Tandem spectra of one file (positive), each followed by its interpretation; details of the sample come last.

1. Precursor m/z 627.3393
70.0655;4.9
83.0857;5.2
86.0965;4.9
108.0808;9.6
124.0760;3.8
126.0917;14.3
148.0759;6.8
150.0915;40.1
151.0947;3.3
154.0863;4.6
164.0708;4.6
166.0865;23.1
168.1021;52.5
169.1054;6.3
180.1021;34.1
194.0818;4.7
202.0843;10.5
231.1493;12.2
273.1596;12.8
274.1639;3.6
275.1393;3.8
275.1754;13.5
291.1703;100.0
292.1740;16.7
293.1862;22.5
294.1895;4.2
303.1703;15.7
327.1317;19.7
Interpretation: The ion is C33H47N4O8+. Retention time: 3.7 min.
Assigned peaks: 70.0655 C4H8N+; 83.0857 C6H11+; 86.0965 C5H12N+; 108.0808 C7H10N+; 126.0917 C7H12NO+; 148.0759 C9H10NO+; 150.0915 C9H12NO+; 154.0863 C8H12NO2+; 164.0708 C9H10NO2+; 166.0865 C9H12NO2+; 168.1021 C9H14NO2+; 180.1021 C10H14NO2+; 194.0818 C10H12NO3+; 231.1493 C14H19N2O+; 273.1596 C16H21N2O2+; 275.1754 C16H23N2O2+; 291.1703 C16H23N2O3+; 293.1862 C16H25N2O3+; 303.1703 C17H23N2O3+; 327.1317 C15H21NO7+•

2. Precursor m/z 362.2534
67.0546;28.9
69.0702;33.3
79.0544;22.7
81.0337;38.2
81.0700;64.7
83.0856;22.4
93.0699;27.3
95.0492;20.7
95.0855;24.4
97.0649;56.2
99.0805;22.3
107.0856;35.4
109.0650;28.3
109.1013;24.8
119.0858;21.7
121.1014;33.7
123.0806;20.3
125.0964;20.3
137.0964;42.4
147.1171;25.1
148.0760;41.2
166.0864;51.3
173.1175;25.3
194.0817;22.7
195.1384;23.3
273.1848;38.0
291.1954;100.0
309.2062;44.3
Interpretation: The ion is C18H36NO6+. Retention time: 3.2 min.
Assigned peaks: 67.0546 C5H7+; 69.0702 C5H9+; 79.0544 C6H7+; 81.0337 C5H5O+; 81.0700 C6H9+; 83.0856 C6H11+; 93.0699 C7H9+; 95.0492 C6H7O+; 95.0855 C7H11+; 97.0649 C6H9O+; 99.0805 C6H11O+; 107.0856 C8H11+; 109.0650 C7H9O+; 109.1013 C8H13+; 119.0858 C9H11+; 121.1014 C9H13+; 123.0806 C8H11O+; 125.0964 C8H13O+; 137.0964 C9H13O+; 147.1171 C11H15+; 166.0864 C9H12NO2+; 173.1175 C9H17O3+; 194.0817 C10H12NO3+; 195.1384 C12H19O2+; 273.1848 C18H25O2+ (H11NO4 lost); 291.1954 C18H27O3+ (H9NO3 lost); 309.2062 C18H29O4+ (2 H2O + NH3 lost)

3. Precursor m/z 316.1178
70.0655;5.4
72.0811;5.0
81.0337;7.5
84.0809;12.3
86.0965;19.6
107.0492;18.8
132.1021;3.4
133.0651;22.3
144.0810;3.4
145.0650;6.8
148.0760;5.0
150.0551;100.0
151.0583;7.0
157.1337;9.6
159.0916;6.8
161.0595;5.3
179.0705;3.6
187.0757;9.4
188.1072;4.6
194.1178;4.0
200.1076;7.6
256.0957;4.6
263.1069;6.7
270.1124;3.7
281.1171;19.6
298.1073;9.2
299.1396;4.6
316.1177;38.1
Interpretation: C17H18NO5+; most likely C17H17NO5 as [M+H]+. No structure assigned. Retention time: 3.1 min.
Chance of each structure for C17H17NO5 [M+H]+: 2-[3-(4-hydroxyphenyl)propanoylamino]-4-methoxybenzoic acid, COc1ccc(C(=O)O)c(NC(=O)CCc2ccc(O)cc2)c1 7%; O=C(O)C(Cc1ccc(O)cc1)NC(C(=O)O)c1ccccc1 6%; other 87%
Assigned peaks: 70.0655 C4H8N+; 72.0811 C4H10N+; 81.0337 C5H5O+; 84.0809 C5H10N+; 86.0965 C5H12N+; 107.0492 C7H7O+; 133.0651 C9H9O+; 145.0650 C10H9O+; 148.0760 C9H10NO+; 150.0551 C8H8NO2+; 161.0595 C10H9O2+; 187.0757 C12H11O2+; 188.1072 C12H14NO+; 200.1076 C13H14NO+; 298.1073 C17H16NO4+ (H2O lost); 316.1177 C17H18NO5+ precursor

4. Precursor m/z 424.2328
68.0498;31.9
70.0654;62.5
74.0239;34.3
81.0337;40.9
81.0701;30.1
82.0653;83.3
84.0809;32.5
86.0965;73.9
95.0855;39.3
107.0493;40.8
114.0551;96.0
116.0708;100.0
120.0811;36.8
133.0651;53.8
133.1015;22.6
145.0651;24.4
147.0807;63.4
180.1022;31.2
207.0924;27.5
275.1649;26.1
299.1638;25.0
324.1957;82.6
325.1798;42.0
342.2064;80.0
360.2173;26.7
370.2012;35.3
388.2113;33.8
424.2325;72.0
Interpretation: C22H34NO7+; most likely C22H33NO7 as [M+H]+. No structure assigned. Retention time: 3.5 min.
Assigned peaks: 68.0498 C4H6N+; 70.0654 C4H8N+; 74.0239 C2H4NO2+; 81.0337 C5H5O+; 81.0701 C6H9+; 82.0653 C5H8N+; 84.0809 C5H10N+; 86.0965 C5H12N+; 95.0855 C7H11+; 107.0493 C7H7O+; 114.0551 C5H8NO2+; 116.0708 C5H10NO2+; 120.0811 C8H10N+; 133.0651 C9H9O+; 133.1015 C10H13+; 145.0651 C10H9O+; 147.0807 C10H11O+; 180.1022 C10H14NO2+; 275.1649 C17H23O3+; 299.1638 C19H23O3+; 324.1957 C21H26NO2+; 325.1798 C21H25O3+ (CH9NO4 lost); 342.2064 C21H28NO3+ (CH6O4 lost); 360.2173 C21H30NO4+ (CH2O2 + H2O lost); 370.2012 C22H28NO4+ (3 H2O lost); 388.2113 C22H30NO5+ (2 H2O lost); 424.2325 C22H34NO7+ precursor

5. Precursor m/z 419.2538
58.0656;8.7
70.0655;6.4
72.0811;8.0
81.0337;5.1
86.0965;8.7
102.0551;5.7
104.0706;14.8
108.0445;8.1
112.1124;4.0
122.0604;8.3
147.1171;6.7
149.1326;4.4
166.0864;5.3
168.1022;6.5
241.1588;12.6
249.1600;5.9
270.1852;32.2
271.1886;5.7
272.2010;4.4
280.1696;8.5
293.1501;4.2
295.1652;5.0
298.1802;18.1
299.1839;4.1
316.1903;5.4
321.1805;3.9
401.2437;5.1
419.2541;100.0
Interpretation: Best ion formula, uncertain: C23H35N2O5+. Retention time: 3.2 min.
Assigned peaks: 58.0656 C3H8N+; 70.0655 C4H8N+; 72.0811 C4H10N+; 81.0337 C5H5O+; 86.0965 C5H12N+; 102.0551 C4H8NO2+; 104.0706 C4H10NO2+; 108.0445 C6H6NO+; 112.1124 C7H14N+; 122.0604 C7H8NO+; 147.1171 C11H15+; 149.1326 C11H17+; 166.0864 C9H12NO2+; 168.1022 C9H14NO2+; 241.1588 C17H21O+; 249.1600 C14H21N2O2+; 270.1852 C18H24NO+; 272.2010 C18H26NO+; 293.1501 C15H21N2O4+; 295.1652 C15H23N2O4+; 298.1802 C19H24NO2+; 316.1903 C19H26NO3+; 321.1805 C17H25N2O4+ (C6H10O lost); 401.2437 C23H33N2O4+ (H2O lost); 419.2541 C23H35N2O5+ precursor

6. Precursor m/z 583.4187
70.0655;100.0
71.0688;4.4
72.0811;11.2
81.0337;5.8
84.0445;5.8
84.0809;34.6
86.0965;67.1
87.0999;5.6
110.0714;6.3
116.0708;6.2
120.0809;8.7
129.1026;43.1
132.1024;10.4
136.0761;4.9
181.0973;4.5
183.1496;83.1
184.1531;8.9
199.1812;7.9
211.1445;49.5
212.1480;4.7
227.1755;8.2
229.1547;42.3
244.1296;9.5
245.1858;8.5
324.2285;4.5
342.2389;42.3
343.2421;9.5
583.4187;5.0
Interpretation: C29H55N6O6+; most likely C29H54N6O6 as [M+H]+. No structure assigned. Retention time: 2.9 min.
Assigned peaks: 70.0655 C4H8N+; 72.0811 C4H10N+; 81.0337 C5H5O+; 84.0445 C4H6NO+; 84.0809 C5H10N+; 86.0965 C5H12N+; 110.0714 C5H8N3+; 116.0708 C5H10NO2+; 120.0809 C8H10N+; 129.1026 C6H13N2O+; 132.1024 C6H14NO2+; 136.0761 C8H10NO+; 181.0973 C9H13N2O2+; 183.1496 C10H19N2O+; 199.1812 C11H23N2O+; 211.1445 C11H19N2O2+; 227.1755 C12H23N2O2+; 229.1547 C11H21N2O3+; 244.1296 C10H18N3O4+; 245.1858 C12H25N2O3+; 324.2285 C17H30N3O3+; 342.2389 C17H32N3O4+; 583.4187 C29H55N6O6+ precursor

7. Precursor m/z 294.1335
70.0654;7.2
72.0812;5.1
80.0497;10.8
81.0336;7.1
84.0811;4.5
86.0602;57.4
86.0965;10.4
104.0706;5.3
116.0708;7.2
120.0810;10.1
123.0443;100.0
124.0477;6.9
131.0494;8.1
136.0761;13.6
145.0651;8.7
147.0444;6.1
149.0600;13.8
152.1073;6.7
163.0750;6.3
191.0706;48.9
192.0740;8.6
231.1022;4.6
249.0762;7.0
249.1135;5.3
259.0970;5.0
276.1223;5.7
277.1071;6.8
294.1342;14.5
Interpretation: The ion is C15H20NO5+. Retention time: 2.8 min.
Assigned peaks: 70.0654 C4H8N+; 72.0812 C4H10N+; 80.0497 C5H6N+; 81.0336 C5H5O+; 84.0811 C5H10N+; 86.0602 C4H8NO+; 86.0965 C5H12N+; 104.0706 C4H10NO2+; 116.0708 C5H10NO2+; 120.0810 C8H10N+; 123.0443 C7H7O2+; 131.0494 C9H7O+; 136.0761 C8H10NO+; 145.0651 C10H9O+; 147.0444 C9H7O2+; 149.0600 C9H9O2+; 152.1073 C9H14NO+; 163.0750 C10H11O2+; 191.0706 C11H11O3+; 231.1022 C14H15O3+ (CH5NO2 lost); 249.0762 C13H13O5+ (C2H7N lost); 259.0970 C15H15O4+ (H2O + NH3 lost); 277.1071 C15H17O5+ (NH3 lost); 294.1342 C15H20NO5+ precursor

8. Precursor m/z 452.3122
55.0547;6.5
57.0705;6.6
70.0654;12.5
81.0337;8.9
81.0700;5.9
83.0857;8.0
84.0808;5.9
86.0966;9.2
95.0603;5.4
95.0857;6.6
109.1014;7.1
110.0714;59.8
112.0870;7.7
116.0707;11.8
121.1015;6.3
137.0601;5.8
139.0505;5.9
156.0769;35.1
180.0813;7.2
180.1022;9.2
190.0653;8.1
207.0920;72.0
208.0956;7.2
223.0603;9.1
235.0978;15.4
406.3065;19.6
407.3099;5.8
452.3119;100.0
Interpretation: Best ion formula, uncertain: C24H42N3O5+. Retention time: 3.6 min.
Chance of each structure for C24H41N3O5 [M+H]+: O=C(O)CCCCCCCCCCCCCCCCC(=O)NC(Cc1cnc[nH]1)C(=O)O (in silico) 11%; other 89%
Assigned peaks: 55.0547 C4H7+; 57.0705 C4H9+; 70.0654 C4H8N+; 81.0337 C5H5O+; 81.0700 C6H9+; 83.0857 C6H11+; 84.0808 C5H10N+; 86.0966 C5H12N+; 95.0603 C5H7N2+; 95.0857 C7H11+; 109.1014 C8H13+; 110.0714 C5H8N3+; 112.0870 C5H10N3+; 116.0707 C5H10NO2+; 121.1015 C9H13+; 137.0601 C8H9O2+; 139.0505 C6H7N2O2+; 156.0769 C6H10N3O2+; 180.0813 C13H10N+; 180.1022 C10H14NO2+; 190.0653 C14H8N+; 207.0920 C14H11N2+; 223.0603 C11H11O5+; 235.0978 C13H15O4+; 406.3065 C23H40N3O3+ (CH2O2 lost); 452.3119 C24H42N3O5+ precursor

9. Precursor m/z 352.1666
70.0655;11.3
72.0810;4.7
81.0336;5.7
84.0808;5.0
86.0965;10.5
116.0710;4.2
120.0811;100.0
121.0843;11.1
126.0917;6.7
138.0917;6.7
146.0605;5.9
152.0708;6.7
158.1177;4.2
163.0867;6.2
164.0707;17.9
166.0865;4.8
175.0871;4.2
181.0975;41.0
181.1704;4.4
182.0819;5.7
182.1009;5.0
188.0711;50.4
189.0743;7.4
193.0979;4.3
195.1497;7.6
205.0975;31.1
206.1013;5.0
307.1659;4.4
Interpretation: Formula only (level 4): C17H22FN3O4, [M+H]+. Retention time: 2.9 min.
Assigned peaks: 70.0655 C4H8N+; 72.0810 C4H10N+; 81.0336 C5H5O+; 84.0808 C5H10N+; 86.0965 C5H12N+; 116.0710 C5H10NO2+; 120.0811 C8H10N+; 126.0917 C7H12NO+; 152.0708 C8H10NO2+; 158.1177 C8H16NO2+; 163.0867 C9H11N2O+; 164.0707 C9H10NO2+; 166.0865 C9H12NO2+; 181.0975 C9H13N2O2+; 181.1704 C11H21N2+; 205.0975 C11H13N2O2+; 307.1659 C16H23N2O4+ (CFN lost)

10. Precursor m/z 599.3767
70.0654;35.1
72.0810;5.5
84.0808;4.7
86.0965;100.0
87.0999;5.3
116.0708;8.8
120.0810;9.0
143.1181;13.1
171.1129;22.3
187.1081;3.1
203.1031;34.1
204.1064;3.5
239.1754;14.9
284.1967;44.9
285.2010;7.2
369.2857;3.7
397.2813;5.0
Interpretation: C28H51N6O8+; most likely C28H50N6O8 as [M+H]+. No structure assigned. Retention time: 3.0 min.
Assigned peaks: 70.0654 C4H8N+; 72.0810 C4H10N+; 84.0808 C5H10N+; 86.0965 C5H12N+; 116.0708 C5H10NO2+; 120.0810 C8H10N+; 143.1181 C7H15N2O+; 171.1129 C8H15N2O2+; 203.1031 C8H15N2O4+; 239.1754 C13H23N2O2+; 284.1967 C14H26N3O3+

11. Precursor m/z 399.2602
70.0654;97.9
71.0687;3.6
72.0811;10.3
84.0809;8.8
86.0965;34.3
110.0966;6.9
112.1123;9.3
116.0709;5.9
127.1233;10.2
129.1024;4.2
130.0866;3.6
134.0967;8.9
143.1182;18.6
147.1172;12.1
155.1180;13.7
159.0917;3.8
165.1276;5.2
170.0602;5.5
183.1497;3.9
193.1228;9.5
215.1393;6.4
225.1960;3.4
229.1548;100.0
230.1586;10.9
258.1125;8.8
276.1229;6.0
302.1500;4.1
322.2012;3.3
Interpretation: C19H35N4O5+; most likely C19H34N4O5 as [M+H]+. No structure assigned. Retention time: 2.8 min.
Chance of each structure for C19H34N4O5 [M+H]+: CCC(C)C(NC(=O)C1CCCN1C(=O)C(NC(=O)C(C)N)C(C)C)C(=O)O 10%; other 90%
Assigned peaks: 70.0654 C4H8N+; 72.0811 C4H10N+; 84.0809 C5H10N+; 86.0965 C5H12N+; 110.0966 C7H12N+; 112.1123 C7H14N+; 116.0709 C5H10NO2+; 127.1233 C7H15N2+; 129.1024 C6H13N2O+; 134.0967 C9H12N+; 143.1182 C7H15N2O+; 147.1172 C11H15+; 155.1180 C8H15N2O+; 165.1276 C11H17O+; 170.0602 C11H8NO+; 193.1228 C12H17O2+; 215.1393 C10H19N2O3+; 229.1548 C11H21N2O3+

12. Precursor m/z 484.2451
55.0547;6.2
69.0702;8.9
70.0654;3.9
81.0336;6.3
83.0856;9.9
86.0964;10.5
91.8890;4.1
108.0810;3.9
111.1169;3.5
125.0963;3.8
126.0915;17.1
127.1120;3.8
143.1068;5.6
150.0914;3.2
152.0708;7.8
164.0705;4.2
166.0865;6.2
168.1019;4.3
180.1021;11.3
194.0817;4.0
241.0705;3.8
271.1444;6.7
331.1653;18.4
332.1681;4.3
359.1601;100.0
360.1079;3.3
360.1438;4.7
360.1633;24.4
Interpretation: The ion is C26H34N3O6+. May be an in-source fragment. Retention time: 3.6 min.
Assigned peaks: 55.0547 C4H7+; 69.0702 C5H9+; 81.0336 C5H5O+; 83.0856 C6H11+; 86.0964 C5H12N+; 126.0915 C7H12NO+; 143.1068 C8H15O2+; 152.0708 C8H10NO2+; 164.0705 C9H10NO2+; 166.0865 C9H12NO2+; 168.1019 C9H14NO2+; 180.1021 C10H14NO2+; 194.0817 C10H12NO3+; 271.1444 C16H19N2O2+; 331.1653 C18H23N2O4+; 359.1601 C19H23N2O5+; 360.1438 C19H22NO6+

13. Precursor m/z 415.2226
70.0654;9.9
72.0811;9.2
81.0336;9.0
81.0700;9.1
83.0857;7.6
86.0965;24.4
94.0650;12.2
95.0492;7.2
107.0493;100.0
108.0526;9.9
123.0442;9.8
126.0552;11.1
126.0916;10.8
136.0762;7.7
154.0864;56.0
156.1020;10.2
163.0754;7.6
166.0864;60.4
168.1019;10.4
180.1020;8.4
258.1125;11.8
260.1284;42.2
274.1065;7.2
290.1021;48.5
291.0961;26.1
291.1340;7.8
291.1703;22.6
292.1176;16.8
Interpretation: C23H31N2O5+; most likely C23H30N2O5 as [M+H]+. No structure assigned. Retention time: 3.4 min.
Assigned peaks: 70.0654 C4H8N+; 72.0811 C4H10N+; 81.0336 C5H5O+; 81.0700 C6H9+; 83.0857 C6H11+; 86.0965 C5H12N+; 94.0650 C6H8N+; 95.0492 C6H7O+; 107.0493 C7H7O+; 123.0442 C7H7O2+; 126.0552 C6H8NO2+; 126.0916 C7H12NO+; 136.0762 C8H10NO+; 154.0864 C8H12NO2+; 156.1020 C8H14NO2+; 163.0754 C10H11O2+; 166.0864 C9H12NO2+; 168.1019 C9H14NO2+; 180.1020 C10H14NO2+; 258.1125 C15H16NO3+; 260.1284 C15H18NO3+; 290.1021 C15H16NO5+; 291.1340 C15H19N2O4+; 291.1703 C16H23N2O3+; 292.1176 C15H18NO5+

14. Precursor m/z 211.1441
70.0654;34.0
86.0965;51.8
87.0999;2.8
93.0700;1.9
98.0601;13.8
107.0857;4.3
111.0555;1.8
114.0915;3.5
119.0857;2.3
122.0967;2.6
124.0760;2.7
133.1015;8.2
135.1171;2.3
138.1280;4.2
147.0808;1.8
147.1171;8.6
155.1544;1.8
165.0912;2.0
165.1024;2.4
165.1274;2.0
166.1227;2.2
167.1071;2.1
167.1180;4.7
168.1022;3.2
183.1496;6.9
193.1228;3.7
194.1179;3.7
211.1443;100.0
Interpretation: Tentative: Cyclo(proline-leucine) (C11H18N2O2, [M+H]+), C1CC2C(=O)NC(CC(C)C)C(=O)N2C1, or a close isomer. Retention time: 2.6 min.
Assigned peaks: 70.0654 C4H8N+; 86.0965 C5H12N+; 98.0601 C5H8NO+; 114.0915 C6H12NO+ (C5H7NO lost); 138.1280 C9H16N+ (C2H3NO2 lost); 155.1544 C9H19N2+ (C2O2 lost); 183.1496 C10H19N2O+ (CO lost); 194.1179 C11H16NO2+ (NH3 lost); 211.1443 C11H19N2O2+ precursor

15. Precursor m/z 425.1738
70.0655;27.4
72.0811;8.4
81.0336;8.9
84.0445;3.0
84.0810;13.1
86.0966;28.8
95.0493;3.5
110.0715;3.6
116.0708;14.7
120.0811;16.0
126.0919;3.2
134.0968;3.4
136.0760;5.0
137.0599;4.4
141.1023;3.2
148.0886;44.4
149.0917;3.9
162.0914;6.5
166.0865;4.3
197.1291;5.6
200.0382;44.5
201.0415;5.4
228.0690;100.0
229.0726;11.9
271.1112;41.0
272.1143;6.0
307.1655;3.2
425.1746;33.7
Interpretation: C20H29N2O6S+; most likely C20H28N2O6S as [M+H]+. No structure assigned. Retention time: 2.8 min.
Chance of each structure for C20H28N2O6S [M+H]+: CCOc1ccc(O)cc1OCCNC(C)Cc1ccc(OC)c(S(N)(=O)=O)c1 21%; CCOc1cc(O)ccc1OCCNC(C)Cc1ccc(OC)c(S(N)(=O)=O)c1 15%; other 64%
Assigned peaks: 70.0655 C4H8N+; 72.0811 C4H10N+; 81.0336 C5H5O+; 84.0810 C5H10N+; 86.0966 C5H12N+; 116.0708 C5H10NO2+; 120.0811 C8H10N+; 136.0760 C8H10NO+; 137.0599 C8H9O2+; 148.0886 C10H12O+•; 162.0914 C10H12NO+; 166.0865 C9H12NO2+; 197.1291 C10H17N2O2+; 200.0382 C8H10NO3S+; 228.0690 C10H14NO3S+; 271.1112 C12H19N2O3S+; 425.1746 C20H29N2O6S+ precursor

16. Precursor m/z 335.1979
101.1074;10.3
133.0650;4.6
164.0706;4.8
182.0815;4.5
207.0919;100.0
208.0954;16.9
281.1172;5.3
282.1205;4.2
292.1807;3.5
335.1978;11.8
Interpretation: C19H23N6+; most likely C19H22N6 as [M+H]+. No structure assigned. Retention time: 3.1 min.
Chance of each structure for C19H22N6 [M+H]+: CCCCC(N)=NCc1ccc(-c2ccccc2-c2nn[nH]n2)cc1 29%; CN1CCN(Cc2ccc(-c3ccccc3-c3nn[nH]n3)cc2)CC1 17%; other 54%
Assigned peaks: 101.1074 C5H13N2+; 207.0919 C14H11N2+; 335.1978 C19H23N6+ precursor

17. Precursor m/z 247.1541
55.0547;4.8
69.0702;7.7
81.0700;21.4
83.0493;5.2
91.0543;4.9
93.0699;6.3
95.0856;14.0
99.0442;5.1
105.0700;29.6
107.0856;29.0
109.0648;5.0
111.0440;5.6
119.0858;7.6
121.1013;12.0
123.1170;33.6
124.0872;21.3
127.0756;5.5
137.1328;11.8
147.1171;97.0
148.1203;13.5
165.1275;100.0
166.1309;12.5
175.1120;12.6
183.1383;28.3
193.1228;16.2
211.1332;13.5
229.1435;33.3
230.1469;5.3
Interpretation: C12H23O5+; most likely C12H22O5 as [M+H]+. No structure assigned. Retention time: 3.2 min.
Chance of each structure for C12H22O5 [M+H]+: 3-hydroxydodecanedioic acid, O=C(O)CCCCCCCCC(O)CC(=O)O 30%; 6-hydroxydodecanedioic acid, O=C(O)CCCCCC(O)CCCCC(=O)O 8%; 5-hydroxydodecanedioic acid, O=C(O)CCCCCCC(O)CCCC(=O)O 5%; other 57%
Assigned peaks: 55.0547 C4H7+; 69.0702 C5H9+; 81.0700 C6H9+; 83.0493 C5H7O+; 91.0543 C7H7+; 93.0699 C7H9+; 95.0856 C7H11+; 99.0442 C5H7O2+; 105.0700 C8H9+; 107.0856 C8H11+; 109.0648 C7H9O+; 111.0440 C6H7O2+; 119.0858 C9H11+; 121.1013 C9H13+; 123.1170 C9H15+; 127.0756 C7H11O2+; 137.1328 C10H17+; 147.1171 C11H15+; 165.1275 C11H17O+ (CH6O4 lost); 175.1120 C12H15O+ (H8O4 lost); 183.1383 C11H19O2+ (CH2O2 + H2O lost); 193.1228 C12H17O2+ (3 H2O lost); 211.1332 C12H19O3+ (2 H2O lost); 229.1435 C12H21O4+ (H2O lost)

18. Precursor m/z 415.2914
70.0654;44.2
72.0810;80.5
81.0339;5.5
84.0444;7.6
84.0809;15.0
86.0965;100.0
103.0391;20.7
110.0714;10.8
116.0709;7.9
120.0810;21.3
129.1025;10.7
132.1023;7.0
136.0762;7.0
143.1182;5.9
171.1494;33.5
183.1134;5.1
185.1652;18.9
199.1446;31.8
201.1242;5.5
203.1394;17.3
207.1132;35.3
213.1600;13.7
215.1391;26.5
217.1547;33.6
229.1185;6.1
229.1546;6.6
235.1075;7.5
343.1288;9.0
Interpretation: C20H39N4O5+; most likely C20H38N4O5 as [M+H]+. No structure assigned. Retention time: 2.5 min.
Assigned peaks: 70.0654 C4H8N+; 72.0810 C4H10N+; 81.0339 C5H5O+; 84.0444 C4H6NO+; 84.0809 C5H10N+; 86.0965 C5H12N+; 103.0391 C4H7O3+; 110.0714 C5H8N3+; 116.0709 C5H10NO2+; 120.0810 C8H10N+; 129.1025 C6H13N2O+; 132.1023 C6H14NO2+; 136.0762 C8H10NO+; 143.1182 C7H15N2O+; 171.1494 C9H19N2O+; 183.1134 C9H15N2O2+; 185.1652 C10H21N2O+; 199.1446 C10H19N2O2+; 201.1242 C9H17N2O3+; 203.1394 C9H19N2O3+; 207.1132 C11H15N2O2+; 213.1600 C11H21N2O2+; 215.1391 C10H19N2O3+; 217.1547 C10H21N2O3+; 229.1185 C10H17N2O4+; 229.1546 C11H21N2O3+

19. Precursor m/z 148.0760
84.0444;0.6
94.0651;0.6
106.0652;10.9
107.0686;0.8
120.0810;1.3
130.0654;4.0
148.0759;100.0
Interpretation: The ion is C9H10NO+. Retention time: 2.9 min.
Assigned peaks: 84.0444 C4H6NO+ (C5H4 lost); 94.0651 C6H8N+ (C3H2O lost); 106.0652 C7H8N+ (C2H2O lost); 120.0810 C8H10N+ (CO lost); 130.0654 C9H8N+ (H2O lost); 148.0759 C9H10NO+ precursor

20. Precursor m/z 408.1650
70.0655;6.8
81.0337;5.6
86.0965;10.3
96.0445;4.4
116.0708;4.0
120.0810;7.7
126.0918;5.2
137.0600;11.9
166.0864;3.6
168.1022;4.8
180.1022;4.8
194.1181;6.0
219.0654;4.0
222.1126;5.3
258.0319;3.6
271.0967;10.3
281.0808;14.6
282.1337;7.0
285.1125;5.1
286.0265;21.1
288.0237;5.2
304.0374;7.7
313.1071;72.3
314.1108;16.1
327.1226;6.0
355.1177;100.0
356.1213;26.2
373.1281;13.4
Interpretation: C20H26NO8+; most likely C20H22O8 as [M+NH4]+. No structure assigned. Retention time: 3.3 min.
Chance of each structure for C20H22O8 [M+NH4]+: COc1cc(CCC(=O)O)cc(-c2cc(CCC(=O)O)cc(OC)c2O)c1O 34%; COc1ccc(-c2c(C(=O)O)cc(OC)c(OC)c2OC)c(CCC(=O)O)c1 5%; other 61%
Assigned peaks: 81.0337 C5H5O+; 137.0600 C8H9O2+; 168.1022 C9H14NO2+; 180.1022 C10H14NO2+; 194.1181 C11H16NO2+; 222.1126 C12H16NO3+; 271.0967 C16H15O4+; 281.0808 C17H13O4+; 282.1337 C14H20NO5+; 285.1125 C17H17O4+; 313.1071 C18H17O5+ (C2H9NO3 lost); 327.1226 C19H19O5+ (CH7NO3 lost); 355.1177 C20H19O6+ (2 H2O + NH3 lost); 373.1281 C20H21O7+ (H2O + NH3 lost)

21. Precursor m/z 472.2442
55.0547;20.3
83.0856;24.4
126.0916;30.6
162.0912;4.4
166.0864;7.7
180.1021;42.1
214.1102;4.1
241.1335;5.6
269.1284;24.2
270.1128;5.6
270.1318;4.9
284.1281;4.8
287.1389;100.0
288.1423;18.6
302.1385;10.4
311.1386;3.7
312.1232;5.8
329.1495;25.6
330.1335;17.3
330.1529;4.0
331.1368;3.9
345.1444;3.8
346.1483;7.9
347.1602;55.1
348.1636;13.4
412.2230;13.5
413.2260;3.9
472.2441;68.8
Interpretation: C25H34N3O6+; most likely C25H33N3O6 as [M+H]+. No structure assigned. Retention time: 3.6 min.
Assigned peaks: 55.0547 C4H7+; 83.0856 C6H11+; 126.0916 C7H12NO+; 162.0912 C10H12NO+; 166.0864 C9H12NO2+; 180.1021 C10H14NO2+; 241.1335 C15H17N2O+; 269.1284 C16H17N2O2+; 270.1128 C16H16NO3+; 284.1281 C17H18NO3+; 287.1389 C16H19N2O3+; 302.1385 C17H20NO4+; 312.1232 C18H18NO4+; 329.1495 C18H21N2O4+; 330.1335 C18H20NO5+; 347.1602 C18H23N2O5+; 412.2230 C23H30N3O4+ (C2H4O2 lost); 472.2441 C25H34N3O6+ precursor

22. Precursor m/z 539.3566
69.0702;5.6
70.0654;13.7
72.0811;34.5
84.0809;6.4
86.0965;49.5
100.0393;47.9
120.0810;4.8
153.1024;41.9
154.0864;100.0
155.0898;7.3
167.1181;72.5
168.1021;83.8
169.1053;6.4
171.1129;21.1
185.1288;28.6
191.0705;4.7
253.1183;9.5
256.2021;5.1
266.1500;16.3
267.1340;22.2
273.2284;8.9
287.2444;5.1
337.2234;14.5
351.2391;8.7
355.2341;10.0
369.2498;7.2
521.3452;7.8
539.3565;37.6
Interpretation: C26H47N6O6+; most likely C26H46N6O6 as [M+H]+. No structure assigned. Likely class: Lactams. Retention time: 2.4 min.
Chance of each structure for C26H46N6O6 [M+H]+: O=C1CCC(=O)NCCCCCNC(=O)CCC(=O)NCCCCNC(=O)CCC(=O)NCCCCCN1 (in silico) 19%; other 81%
Assigned peaks: 69.0702 C5H9+; 70.0654 C4H8N+; 72.0811 C4H10N+; 84.0809 C5H10N+; 86.0965 C5H12N+; 100.0393 C4H6NO2+; 120.0810 C8H10N+; 153.1024 C8H13N2O+; 154.0864 C8H12NO2+; 167.1181 C9H15N2O+; 168.1021 C9H14NO2+; 171.1129 C8H15N2O2+; 185.1288 C9H17N2O2+; 191.0705 C11H11O3+; 253.1183 C12H17N2O4+; 256.2021 C13H26N3O2+; 266.1500 C13H20N3O3+; 267.1340 C13H19N2O4+; 273.2284 C13H29N4O2+; 287.2444 C14H31N4O2+; 337.2234 C17H29N4O3+; 351.2391 C18H31N4O3+; 355.2341 C17H31N4O4+; 369.2498 C18H33N4O4+; 521.3452 C26H45N6O5+ (H2O lost); 539.3565 C26H47N6O6+ precursor

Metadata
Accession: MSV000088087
